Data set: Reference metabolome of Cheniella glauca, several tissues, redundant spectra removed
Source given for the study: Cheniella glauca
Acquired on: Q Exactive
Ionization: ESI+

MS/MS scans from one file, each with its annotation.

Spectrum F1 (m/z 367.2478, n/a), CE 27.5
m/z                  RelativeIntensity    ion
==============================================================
275.2005             89                   C18H27O2+ (C3H8O3 lost)
223.1328             85                   C13H19O3+
163.1117             49                   C11H15O+
149.0961             51                   C10H13O+
121.1013             50                   C9H13+
111.0443             61                   C6H7O2+
107.0859             82                   C8H11+
95.0860              58                   C7H11+
95.0496              88                   C6H7O+
93.0704              86                   C7H9+
91.0547              54                   C7H7+
83.0861              62                   C6H11+
83.0498              54                   C5H7O+
81.0705              85                   C6H9+
79.0549              79                   C6H7+
69.0707              57                   C5H9+
67.0550              100                  C5H7+
55.0551              93                   C4H7+
Call: Ion formula C21H35O5+; adduct and structure open. (p = 0.99)

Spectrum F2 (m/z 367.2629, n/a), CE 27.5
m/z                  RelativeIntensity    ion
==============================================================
159.1168             41                   C12H15+
157.1012             61                   C12H13+
145.1012             71                   C11H13+
143.0856             48                   C11H11+
133.1013             66                   C10H13+
131.0858             59                   C10H11+
121.1013             47                   C9H13+
119.0858             100                  C9H11+
109.1016             41                   C8H13+
107.0859             69                   C8H11+
105.0703             98                   C8H9+
95.0860              64                   C7H11+
95.0496              38                   C6H7O+
93.0704              81                   C7H9+
91.0548              56                   C7H7+
81.0705              57                   C6H9+
79.0549              40                   C6H7+
67.0551              51                   C5H7+
Call: Ion formula C25H35O2+; adduct and structure open. (p = 0.99).
Candidates, with the chance of each: 0.19 CC(C=O)=CC=CC=C(C)C=CC=C(C)C=CC1C(C)=CC(O)CC1(C)C as [M+H]+; 0.08 CC(C=O)=CC=CC=C(C)C=CC=C(C)C=CC1(O)C(C)(C)CCCC1(C)O as [M+H-H2O]+; 0.73 none of these

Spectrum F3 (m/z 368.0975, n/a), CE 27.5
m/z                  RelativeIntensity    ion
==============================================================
207.0477             3
206.0447             100                  C10H8NO4+
179.0544             1
178.0498             69                   C9H8NO3+
153.0185             2
145.0494             1
132.0444             8                    C8H6NO+
127.0392             1
109.0288             1
107.0495             1
97.0289              2
85.0290              7                    C4H5O2+
81.0342              1
69.0342              3
61.0293              1
56.9658              2
Call: Ion formula C16H18NO9+; adduct and structure open. (p = 1.00)

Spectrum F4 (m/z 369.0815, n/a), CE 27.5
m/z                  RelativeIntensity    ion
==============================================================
369.0838             6                    C16H17O10+ (precursor)
351.1437             7
351.0714             7                    C16H15O9+ (H2O lost)
327.0752             8
323.1495             6
239.1275             13
171.0288             11                   C7H7O5+
163.0390             100                  C9H7O3+
145.0283             18                   C9H5O2+
143.0339             26                   C6H7O4+
135.0441             30                   C8H7O2+
129.0185             12                   C5H5O4+
117.0337             14                   C8H5O+
111.0080             7                    C5H3O3+
89.0391              11                   C7H5+
85.0290              6                    C4H5O2+
69.0706              6                    C5H9+
55.0187              50                   C3H3O+
Call: Ion C16H17O10+, likely [M+H]+ of C16H16O10; structure open. (p = 0.93).
Candidates for C16H16O10 [M+H]+, with the chance of each: 0.20 COC(=O)CC(C(=O)O)C(OC(=O)C=Cc1ccc(O)c(O)c1)C(=O)O; 0.10 COC(=O)C(CC(=O)O)C(OC(=O)C=Cc1ccc(O)c(O)c1)C(=O)O; 0.70 none of these

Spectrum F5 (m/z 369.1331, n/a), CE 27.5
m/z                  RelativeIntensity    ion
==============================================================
369.1324             17                   C21H21O6+ (precursor)
351.1225             15                   C21H19O5+ (H2O lost)
313.0707             15                   C17H13O6+ (C4H8 lost)
295.0596             6                    C17H11O5+ (C4H10O lost)
243.1014             8                    C15H15O3+
231.1009             8                    C14H15O3+
225.0908             6                    C15H13O2+
219.1013             15                   C13H15O3+
215.1063             8                    C14H15O2+
201.0910             14                   C13H13O2+
191.1064             10                   C12H15O2+
189.0910             10                   C12H13O2+
179.0340             12                   C9H7O4+
163.0390             25                   C9H7O3+
161.0597             12                   C10H9O2+
149.0597             9                    C9H9O2+
139.0389             100                  C7H7O3+
123.0441             13                   C7H7O2+
Call: Ion C21H21O6+, likely [M+H]+ of C21H20O6; structure open. (p = 0.75)

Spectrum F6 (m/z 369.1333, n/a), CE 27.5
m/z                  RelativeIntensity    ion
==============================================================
369.1327             16                   C21H21O6+ (precursor)
351.1228             13                   C21H19O5+ (H2O lost)
313.0708             20                   C17H13O6+ (C4H8 lost)
295.0603             12                   C17H11O5+ (C4H10O lost)
243.1017             8                    C15H15O3+
231.1013             7                    C14H15O3+
219.1018             10                   C13H15O3+
215.1066             7                    C14H15O2+
201.0910             9                    C13H13O2+
191.1067             8                    C12H15O2+
189.0910             7                    C12H13O2+
179.0341             10                   C9H7O4+
163.0390             19                   C9H7O3+
161.0597             8                    C10H9O2+
149.0598             7                    C9H9O2+
139.0390             100                  C7H7O3+
123.0442             11                   C7H7O2+
111.0446             6                    C6H7O2+
Call: Ion C21H21O6+, likely [M+H]+ of C21H20O6; structure open. (p = 0.75)

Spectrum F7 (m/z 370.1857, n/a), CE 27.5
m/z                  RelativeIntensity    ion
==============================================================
209.1368             2
208.1332             100                  C12H18NO2+
167.0702             1
137.0595             1
136.0481             1
135.0441             50                   C8H7O2+
119.0494             11                   C8H7O+
107.0494             2
105.0339             1
100.0760             2
97.0287              1
91.0546              4
89.0390              2
85.0291              3
79.0549              1
72.0450              2
69.0342              2
Call: Ion C18H28NO7+, likely [M+H]+ of C18H27NO7; structure open. (p = 0.99).
Candidates for C18H27NO7 [M+H]+, with the chance of each: 0.11 CCN(CC)C(=O)c1cccc(COC2OC(CO)C(O)C(O)C2O)c1 (in silico); 0.89 none of these

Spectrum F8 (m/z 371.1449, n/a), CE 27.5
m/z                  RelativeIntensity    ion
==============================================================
271.0128             39
253.0021             18
227.0227             42
209.0921             95                   C10H13N2O3+
192.0654             100                  C10H10NO3+
174.0551             24                   C10H8NO2+
153.0178             23                   C7H5O4+
150.0551             21                   C8H8NO2+
146.0599             54                   C9H8NO+
136.0758             58                   C8H10NO+
134.9966             29
120.0446             31                   C7H6NO+
118.0655             31                   C8H8N+
116.9861             21
94.0657              73                   C6H8N+
91.0583              37
85.0290              41                   C4H5O2+
56.9657              44
Call: Ion C16H23N2O8+, likely [M+H]+ of C16H22N2O8; structure open. Class: Organooxygen compounds. (p = 0.94).
Candidates for C16H22N2O8 [M+H]+, with the chance of each: 0.45 NC(CC(=O)c1ccccc1NC1OC(CO)C(O)C(O)C1O)C(=O)O; 0.55 none of these

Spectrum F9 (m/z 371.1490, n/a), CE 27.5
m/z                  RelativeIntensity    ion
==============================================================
321.1114             10                   C20H17O4+ (CH6O2 lost)
309.1128             9                    C19H17O4+ (C2H6O2 lost)
281.1167             8                    C18H17O3+ (C3H6O3 lost)
249.0915             7                    C17H13O2+
219.1018             8                    C13H15O3+
199.0753             10                   C13H11O2+
191.0704             8                    C11H11O3+
187.0753             18                   C12H11O2+
175.0753             27                   C11H11O2+
167.0704             100                  C9H11O3+
161.0599             9                    C10H9O2+
151.0388             9                    C8H7O3+
129.0701             8                    C10H9+
123.0443             15                   C7H7O2+
107.0495             14                   C7H7O+
105.0703             7                    C8H9+
91.0546              9                    C7H7+
79.0549              9                    C6H7+
Call: Tentative composition C21H23O6+. (p = 0.88)

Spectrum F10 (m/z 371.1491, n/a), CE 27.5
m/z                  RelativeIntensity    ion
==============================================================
371.1487             38                   C21H23O6+ (precursor)
340.1274             8
339.1226             100                  C20H19O5+ (CH4O lost)
321.1115             8                    C20H17O4+ (CH6O2 lost)
311.1274             10                   C19H19O4+ (C2H4O2 lost)
296.1037             12                   C18H16O4+•
293.1171             12                   C19H17O3+ (C2H6O3 lost)
281.0811             9                    C17H13O4+ (C4H10O2 lost)
280.0729             13                   C17H12O4+•
266.0934             11                   C17H14O3+•
265.0859             21                   C17H13O3+
264.0780             7
252.0783             12                   C16H12O3+•
249.0911             15                   C17H13O2+
235.0754             6                    C16H11O2+
219.1016             6                    C13H15O3+
151.0390             7                    C8H7O3+
123.0441             6                    C7H7O2+
Call: Ion formula C21H23O6+; adduct and structure open. (p = 0.94)

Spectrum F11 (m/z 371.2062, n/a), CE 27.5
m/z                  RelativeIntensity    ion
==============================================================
237.1484             100                  C14H21O3+
219.1380             87                   C14H19O2+
191.1426             40                   C13H19O+
173.1325             30                   C13H17+
151.1115             24                   C10H15O+
149.0599             26                   C9H9O2+
145.0496             53                   C6H9O4+
135.0804             26                   C9H11O+
133.1013             36                   C10H13+
131.0855             24                   C10H11+
121.1013             44                   C9H13+
121.0650             28                   C8H9O+
119.0858             22                   C9H11+
107.0859             46                   C8H11+
105.0703             24                   C8H9+
95.0862              35                   C7H11+
93.0705              32                   C7H9+
81.0704              21                   C6H9+
Call: Ion formula C19H31O7+; adduct and structure open. (p = 0.99)

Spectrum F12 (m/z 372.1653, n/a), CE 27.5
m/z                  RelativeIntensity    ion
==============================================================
372.1659             4                    C17H26NO8+ (precursor)
210.1124             85                   C11H16NO3+
164.1071             100                  C10H14NO+
146.0964             5                    C10H12N+
131.0491             2
129.0701             4
127.0393             3
120.0809             5                    C8H10N+
119.0731             3
117.0701             3
109.0288             2
107.0495             8                    C7H7O+
105.0702             5                    C8H9+
97.0289              6                    C5H5O2+
85.0290              15                   C4H5O2+
81.0341              4
69.0343              5                    C4H5O+
61.0291              2
Call: Ion C17H26NO8+, likely [M+H]+ of C17H25NO8; structure open. Class: Carboxylic acids and derivatives. (p = 0.99).
Candidates for C17H25NO8 [M+H]+, with the chance of each: 0.21 O=C(O)C(Cc1ccccc1)NCCOC1OC(CO)C(O)C(O)C1O (in silico); 0.79 none of these

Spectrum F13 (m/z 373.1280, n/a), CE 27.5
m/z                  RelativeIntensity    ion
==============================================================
373.1280             75                   C20H21O7+ (precursor)
345.1332             16                   C19H21O6+ (CO lost)
341.1013             8                    C19H17O6+ (CH4O lost)
313.1071             15                   C18H17O5+ (C2H4O2 lost)
285.1126             14                   C17H17O4+ (C3H4O3 lost)
281.0810             12                   C17H13O4+ (C3H8O3 lost)
219.1016             9                    C13H15O3+
206.0936             26                   C12H14O3+•
205.0859             22                   C12H13O3+
193.0496             42                   C10H9O4+
191.0701             30                   C11H11O3+
165.0547             45                   C9H9O3+
139.0388             13                   C7H7O3+
137.0597             23                   C8H9O2+
133.0282             8                    C8H5O2+
111.0443             14                   C6H7O2+
105.0338             100                  C7H5O+
95.0496              8                    C6H7O+
Call: Tentative composition C20H21O7+. (p = 0.88)

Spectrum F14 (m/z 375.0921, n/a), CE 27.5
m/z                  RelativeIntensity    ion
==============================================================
159.0293             2
145.0496             1
127.0391             100                  C6H7O3+
109.0287             2
105.0186             1
97.0291              1
87.0082              2
85.0291              4
81.0342              3
69.0343              2
Call: Ion formula C15H19O11+; adduct and structure open. (p = 1.00)

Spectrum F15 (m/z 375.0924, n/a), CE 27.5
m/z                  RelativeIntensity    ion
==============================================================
128.0424             1
127.0391             100                  C6H7O3+
109.0288             3
107.0497             2
105.0185             1
97.0290              2
87.0083              2
85.0290              4
81.0341              3
69.0343              2
53.0394              1
Call: Ion C15H19O11+, likely [M+H]+ of C15H18O11; structure open. (p = 0.99).
Candidates for C15H18O11 [M+H]+, with the chance of each: 0.20 Cc1occc(=O)c1OC1OC(COC(=O)CC(=O)O)C(O)C(O)C1O (in silico); 0.80 none of these

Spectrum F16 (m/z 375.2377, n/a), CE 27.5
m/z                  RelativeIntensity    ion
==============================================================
213.1850             43                   C13H25O2+
195.1744             39                   C13H23O+
177.1638             100                  C13H21+
137.1326             21                   C10H17+
135.1168             20                   C10H15+
127.0390             15                   C6H7O3+
121.1014             41                   C9H13+
109.1014             17                   C8H13+
107.0859             21                   C8H11+
99.0809              24                   C6H11O+
97.0288              26                   C5H5O2+
95.0860              46                   C7H11+
85.0654              29                   C5H9O+
85.0290              81                   C4H5O2+
81.0705              29                   C6H9+
69.0707              42                   C5H9+
69.0343              34                   C4H5O+
55.0551              19                   C4H7+
Call: Ion formula C19H35O7+; adduct and structure open. (p = 1.00)

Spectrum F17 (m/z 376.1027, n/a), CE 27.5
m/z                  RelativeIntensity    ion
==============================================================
121.0482             2
120.0446             100                  C7H6NO+
92.0500              16                   C6H6N+
65.0394              4                    C5H5+
Call: Ion formula C18H18NO8+; adduct and structure open. Class: Benzene and substituted derivatives. (p = 0.96)

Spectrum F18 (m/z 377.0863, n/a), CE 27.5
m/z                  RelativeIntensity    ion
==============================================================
287.0912             6                    C16H15O5+ (C2H2O4 lost)
267.0655             1
227.0702             1
215.0702             10                   C13H11O3+
121.0286             100                  C7H5O2+
111.0444             3
65.0394              3
Call: Tentative composition C18H17O9+. (p = 0.74)

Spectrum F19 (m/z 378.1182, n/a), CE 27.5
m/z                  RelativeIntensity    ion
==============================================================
361.0926             2
315.0864             6                    C17H15O6+ (CH5NO2 lost)
297.0757             1
289.1063             1
271.0965             16                   C16H15O4+
269.0804             1
251.0708             4                    C16H11O3+
211.0753             7                    C14H11O2+
199.0753             28                   C13H11O2+
147.0443             1
106.0372             2
105.0339             100                  C7H5O+
95.0497              4                    C6H7O+
73.0290              1
53.0395              2
Call: Ion formula C18H20NO8+; adduct and structure open. (p = 0.94)

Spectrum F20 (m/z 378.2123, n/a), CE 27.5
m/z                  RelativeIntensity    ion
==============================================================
199.1328             38                   C11H19O3+
181.1223             100                  C11H17O2+
163.1117             15                   C11H15O+
153.1276             4
145.1014             8                    C11H13+
135.1168             11                   C10H15+
135.0803             7                    C9H11O+
125.0599             10                   C7H9O2+
111.0444             44                   C6H7O2+
107.0860             8                    C8H11+
95.0860              5                    C7H11+
93.0704              5                    C7H9+
85.0655              2
85.0290              2
83.0497              4                    C5H7O+
81.0704              2
57.0706              4
55.0550              7                    C4H7+
Call: Ion C17H32NO8+, likely [M+NH4]+ of C17H28O8; structure open. (p = 0.98)

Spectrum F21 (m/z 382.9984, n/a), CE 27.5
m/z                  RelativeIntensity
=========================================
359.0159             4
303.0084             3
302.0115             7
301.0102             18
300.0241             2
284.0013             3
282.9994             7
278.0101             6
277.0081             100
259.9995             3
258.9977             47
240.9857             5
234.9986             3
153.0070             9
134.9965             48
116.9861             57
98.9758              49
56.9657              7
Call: Not annotated.

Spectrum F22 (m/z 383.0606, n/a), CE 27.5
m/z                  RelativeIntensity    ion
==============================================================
351.0347             100                  C15H11O10+ (CH4O lost)
300.9977             14
277.0343             15                   C13H9O7+
274.0107             6
273.0025             20
249.0394             61                   C12H9O6+
247.0237             6                    C12H7O6+
245.0086             15
234.0161             7
221.0446             8                    C11H9O5+
219.0298             7
218.0209             6
217.0134             26
191.0341             20                   C10H7O4+
189.0184             12
163.0391             10                   C9H7O3+
153.0185             6                    C7H5O4+
147.0440             13                   C9H7O2+
Call: Ion C16H15O11+, likely [M+H]+ of C16H14O11; structure open. (p = 0.98)

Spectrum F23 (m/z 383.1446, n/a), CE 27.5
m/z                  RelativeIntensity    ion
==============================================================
263.1026             5                    C13H15N2O4+
221.0920             100                  C11H13N2O3+
204.0654             90                   C11H10NO3+
186.0549             34                   C11H8NO2+
175.0866             29                   C10H11N2O+
162.0549             55                   C9H8NO2+
160.0757             25                   C10H10NO+
158.0602             22                   C10H8NO+
153.0181             6                    C7H5O4+
148.0756             15                   C9H10NO+
146.0602             5                    C9H8NO+
134.0599             6                    C8H8NO+
132.0807             4                    C9H10N+
130.0653             9                    C9H8N+
115.0546             6                    C9H7+
97.0288              6                    C5H5O2+
85.0290              14                   C4H5O2+
69.0343              8                    C4H5O+
Call: Ion C17H23N2O8+, likely [M+H]+ of C17H22N2O8; structure open. (p = 1.00)

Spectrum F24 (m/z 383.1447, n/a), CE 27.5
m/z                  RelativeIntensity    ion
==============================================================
383.1442             23                   C17H23N2O8+ (precursor)
365.1342             28                   C17H21N2O7+ (H2O lost)
347.1232             11                   C17H19N2O6+ (2 H2O lost)
263.1028             39                   C13H15N2O4+
245.0918             24                   C13H13N2O3+
221.0919             50                   C11H13N2O3+
217.0972             33                   C12H13N2O2+
203.0815             100                  C11H11N2O2+
200.0707             18                   C12H10NO2+
183.0916             17                   C12H11N2+
175.0867             53                   C10H11N2O+
158.0601             50                   C10H8NO+
157.0761             60                   C10H9N2+
145.0760             19                   C9H9N2+
144.0809             24                   C10H10N+
132.0445             20                   C8H6NO+
130.0652             64                   C9H8N+
85.0290              33                   C4H5O2+
Call: Ion C17H23N2O8+, likely [M+H]+ of C17H22N2O8; structure open. (p = 0.93)

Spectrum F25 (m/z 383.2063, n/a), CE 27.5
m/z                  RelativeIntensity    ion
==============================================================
221.1536             76                   C14H21O2+
203.1431             84                   C14H19O+
175.1481             33                   C13H19+
165.0911             23                   C10H13O2+
161.1325             100                  C12H17+
161.0962             20                   C11H13O+
147.0805             52                   C10H11O+
133.1013             60                   C10H13+
121.1014             24                   C9H13+
119.0857             63                   C9H11+
105.0703             27                   C8H9+
97.0290              23                   C5H5O2+
85.0290              59                   C4H5O2+
83.0498              22                   C5H7O+
81.0706              29                   C6H9+
69.0343              52                   C4H5O+
67.0551              16                   C5H7+
55.0551              44                   C4H7+
Call: Ion C20H31O7+, likely [M+H]+ of C20H30O7; structure open. (p = 0.93).
Candidates for C20H30O7 [M+H]+, with the chance of each: 0.26 CC1(C)CC2C3=CC(=O)CC3(C)C(OC3OC(CO)C(O)C(O)C3O)C2C1; 0.14 C=C(C)C1C=C2C(=CC(OC3OC(CO)C(O)C(O)C3O)C(O)C2C)CC1; 0.60 none of these

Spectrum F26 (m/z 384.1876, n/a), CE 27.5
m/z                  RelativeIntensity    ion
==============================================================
384.1867             29                   C16H26N5O6+ (precursor)
321.0967             2
238.0528             7
223.1378             2
222.1348             100                  C10H16N5O+
204.1244             5                    C10H14N5+
148.0617             16                   C6H6N5+
147.0439             3
136.0618             34                   C5H6N5+
127.0391             2
97.0288              4                    C5H5O2+
85.0290              10                   C4H5O2+
81.0340              2
73.0292              2
69.0706              5                    C5H9+
69.0342              7                    C4H5O+
61.0292              2
57.0343              2
Call: Ion C16H26N5O6+, likely [M+H]+ of C16H25N5O6; structure open. (p = 0.97).
Candidates for C16H25N5O6 [M+H]+, with the chance of each: 0.22 Dihydrozeatin O-Glucoside, CC(CCNc1ncnc2[nH]cnc12)COC1OC(CO)C(O)C(O)C1O; 0.20 Dihydrozeatin-9-glucoside, CC(CO)CCNc1ncnc2c1ncn2C1OC(CO)C(O)C(O)C1O; 0.19 dihydrozeatin-7-N-glucose, CC(CO)CCNc1ncnc2ncn(C3OC(CO)C(O)C(O)C3O)c12; 0.39 none of these

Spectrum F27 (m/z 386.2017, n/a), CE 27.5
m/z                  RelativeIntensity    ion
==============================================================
224.0916             16
206.0812             13                   C11H12NO3+
167.0703             100                  C9H11O3+
153.0182             24                   C7H5O4+
149.0838             13
147.0441             25                   C9H7O2+
145.0648             10                   C10H9O+
145.0494             11                   C6H9O4+
133.0498             20                   C5H9O4+
119.0494             13                   C8H7O+
115.0391             17                   C5H7O3+
107.0494             18                   C7H7O+
97.0289              24                   C5H5O2+
87.0446              15                   C4H7O2+
85.0290              49                   C4H5O2+
69.0342              26                   C4H5O+
60.0452              11
58.0660              24
Call: Ion formula C15H32NO10+; adduct and structure open. (p = 0.99)

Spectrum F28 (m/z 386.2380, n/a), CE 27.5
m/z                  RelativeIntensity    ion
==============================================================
323.1135             8
305.1018             6
259.0964             18
235.0963             10
207.1590             100                  C10H23O4+
193.0495             7                    C10H9O4+
163.0392             7                    C9H7O3+
151.0964             31                   C6H15O4+
145.1223             15                   C8H17O2+
137.0598             11                   C8H9O2+
133.0859             25                   C6H13O3+
101.0965             12                   C6H13O+
97.0652              25                   C6H9O+
89.0603              76                   C4H9O2+
85.0290              17                   C4H5O2+
69.0343              7                    C4H5O+
57.0707              15                   C4H9+
55.0550              8                    C4H7+
Call: Ion C16H36NO9+, likely [M+NH4]+ of C16H32O9; structure open. (p = 0.96).
Candidates for C16H32O9 [M+NH4]+, with the chance of each: 0.22 CCCCOCCOCCOCCOC1OC(CO)C(O)C(O)C1O (in silico); 0.78 none of these

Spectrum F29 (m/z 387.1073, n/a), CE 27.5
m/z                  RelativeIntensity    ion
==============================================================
297.1119             4                    C18H17O4+ (C2H2O4 lost)
225.0909             7                    C15H13O2+
201.0909             1
139.0389             4                    C7H7O3+
137.0596             4                    C8H9O2+
132.0522             2
131.0492             100                  C9H7O+
103.0546             31                   C8H7+
95.0495              1
Call: Ion C20H19O8+, likely [M+H]+ of C20H18O8; structure open. (p = 0.88).
Candidates for C20H18O8 [M+H]+, with the chance of each: 0.21 O=C(C=Cc1ccccc1)OC(C(=O)O)C(O)(Cc1ccc(O)cc1)C(=O)O (in silico); 0.79 none of these
